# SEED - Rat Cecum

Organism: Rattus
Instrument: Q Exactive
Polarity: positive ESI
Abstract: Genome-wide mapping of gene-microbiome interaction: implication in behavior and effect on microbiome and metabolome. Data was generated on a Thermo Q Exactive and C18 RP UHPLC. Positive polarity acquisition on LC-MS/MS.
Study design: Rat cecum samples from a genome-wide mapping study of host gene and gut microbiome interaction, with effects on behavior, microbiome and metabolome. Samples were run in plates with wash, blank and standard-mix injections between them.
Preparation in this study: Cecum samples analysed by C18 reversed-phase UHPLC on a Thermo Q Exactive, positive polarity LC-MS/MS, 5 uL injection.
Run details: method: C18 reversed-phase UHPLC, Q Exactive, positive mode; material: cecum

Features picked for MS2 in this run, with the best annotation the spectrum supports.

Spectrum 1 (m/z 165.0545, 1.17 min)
mz:120.081 ab:7; mz:122.060 ab:13; mz:123.044 ab:31 C7H7O2+ (C2H2O lost); mz:137.059 ab:100 C8H9O2+ (CO lost); mz:142.967 ab:50; mz:165.055 ab:66 C9H9O3+ precursor
Assignment: Composition C9H9O3+; not identified further. (p = 0.97)

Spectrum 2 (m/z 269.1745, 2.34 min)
mz:81.070 ab:35 C6H9+; mz:93.070 ab:30 C7H9+; mz:95.085 ab:38 C7H11+; mz:107.085 ab:32 C8H11+; mz:135.080 ab:44 C9H11O+; mz:173.132 ab:33 C13H17+ (C2H8O4 lost); mz:179.106 ab:43; mz:191.143 ab:34; mz:233.153 ab:70 C15H21O2+ (2 H2O lost); mz:269.175 ab:100 C15H25O4+ precursor
Assignment: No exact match. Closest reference: FA 18:2;O3 ([M+H-H2O]+ 311.2217), shifted by -42.0470 (-C3H6). That gives C15H25O4+. The formula is firmer than the structure.

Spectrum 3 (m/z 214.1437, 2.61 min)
mz:70.065 ab:19 C4H8N+; mz:72.081 ab:10 C4H10N+; mz:84.960 ab:16; mz:86.096 ab:12 C5H12N+; mz:117.929 ab:9; mz:126.090 ab:8; mz:147.875 ab:8; mz:149.940 ab:9; mz:196.133 ab:82 C11H18NO2+ (H2O lost); mz:214.143 ab:100 C11H20NO3+ precursor
Assignment: Composition C11H20NO3+; not identified further. (p = 0.97).
Structure candidates, most likely first: 7-(2-oxopyrrolidin-1-yl)heptanoic acid, O=C(O)CCCCCCN1CCCC1=O as [M+H]+: 8% | COC(=O)C1C(O)CC2CCC1[N+]2(C)C as [M]+: 4% | O=C(O)CCCCCC(=O)N1CCCC1 as [M+H]+ (in silico): 3% | none of these: 85%

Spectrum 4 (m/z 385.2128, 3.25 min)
mz:64.919 ab:5; mz:72.081 ab:40 C4H10N+; mz:107.049 ab:45 C7H7O+; mz:149.059 ab:7 C9H9O2+; mz:220.133 ab:100 C13H18NO2+; mz:221.136 ab:7; mz:237.160 ab:67 C13H21N2O2+; mz:385.211 ab:46 C22H29N2O4+ precursor
Assignment: Composition C22H29N2O4+; not identified further. (p = 0.98)

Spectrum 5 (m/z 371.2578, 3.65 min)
mz:95.085 ab:10 C7H11+; mz:121.101 ab:8 C9H13+; mz:123.080 ab:19; mz:145.102 ab:9 C11H13+; mz:157.102 ab:14; mz:159.117 ab:9 C12H15+; mz:211.148 ab:22 C16H19+; mz:335.237 ab:28 C24H31O+ (2 H2O lost); mz:353.247 ab:72 C24H33O2+ (H2O lost); mz:371.260 ab:100 C24H35O3+ precursor
Assignment: Level 3: related to the [M+H-2H2O]+ ion of 6a,12a-Dihydroxylithocholic acid, CC(CCC(=O)O)C1CCC2C3CC(O)C4CC(O)CCC4(C)C3CC(O)C12C, with -H2 (-2.0157 Da). Ion formula C24H35O3+. Treat the relationship as a lead only.

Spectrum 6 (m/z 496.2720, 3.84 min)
mz:126.022 ab:100 C2H8NO3S+; mz:145.101 ab:7 C11H13+; mz:157.101 ab:7 C12H13+; mz:184.073 ab:8; mz:197.131 ab:6 C15H17+; mz:307.242 ab:8 C23H31+; mz:325.255 ab:6 C20H37OS+; mz:335.235 ab:42; mz:353.251 ab:30 C21H37O2S+; mz:478.263 ab:10 C26H40NO5S+ (H2O lost)
Assignment: Composition C26H42NO6S+; not identified further. Class: Steroids and steroid derivatives. (p = 0.99)

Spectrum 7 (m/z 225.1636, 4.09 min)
mz:52.920 ab:6; mz:53.938 ab:6; mz:66.918 ab:6; mz:83.049 ab:6; mz:93.070 ab:9 C7H9+; mz:155.085 ab:66 C12H11+ (C5H10 lost); mz:169.101 ab:100 C13H13+ (C4H8 lost); mz:172.083 ab:8; mz:172.100 ab:11; mz:225.163 ab:99 C17H21+ precursor
Assignment: Composition C17H21+; not identified further. (p = 1.00)

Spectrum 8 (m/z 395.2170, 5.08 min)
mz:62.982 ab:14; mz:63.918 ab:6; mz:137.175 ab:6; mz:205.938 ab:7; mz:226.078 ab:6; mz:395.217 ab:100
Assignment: Unknown.

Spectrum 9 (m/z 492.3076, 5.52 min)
mz:75.074 ab:7; mz:86.096 ab:24 C5H12N+; mz:104.107 ab:82 C5H14NO+; mz:117.051 ab:6; mz:149.002 ab:6; mz:184.073 ab:100 C5H15NO4P+; mz:191.816 ab:8; mz:200.852 ab:8; mz:229.291 ab:8; mz:294.214 ab:6
Assignment: LPC 16:2, C24H46NO7P, [M+H]+; lysophosphatidylcholine by its class-specific fragments.

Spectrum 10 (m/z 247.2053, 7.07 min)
mz:95.085 ab:8 C7H11+; mz:107.085 ab:14 C8H11+; mz:124.087 ab:15; mz:133.101 ab:14 C10H13+; mz:159.116 ab:11 C12H15+ (C5H12O lost); mz:173.133 ab:12 C13H17+ (C4H10O lost); mz:189.163 ab:23 C14H21+ (C3H6O lost); mz:229.195 ab:100 C17H25+ (H2O lost); mz:230.198 ab:12; mz:247.204 ab:46 C17H27O+ precursor
Assignment: Composition C17H27O+; not identified further. (p = 1.00).
Structure candidates for C17H26O [M+H]+, most likely first: CC(=O)CC1(C)C2CC3(CC=C2C)C(C)CCC13: 13% | CCC=CCC=CCC=CCC=CCCC(C)=O (in silico): 3% | none of these: 84%
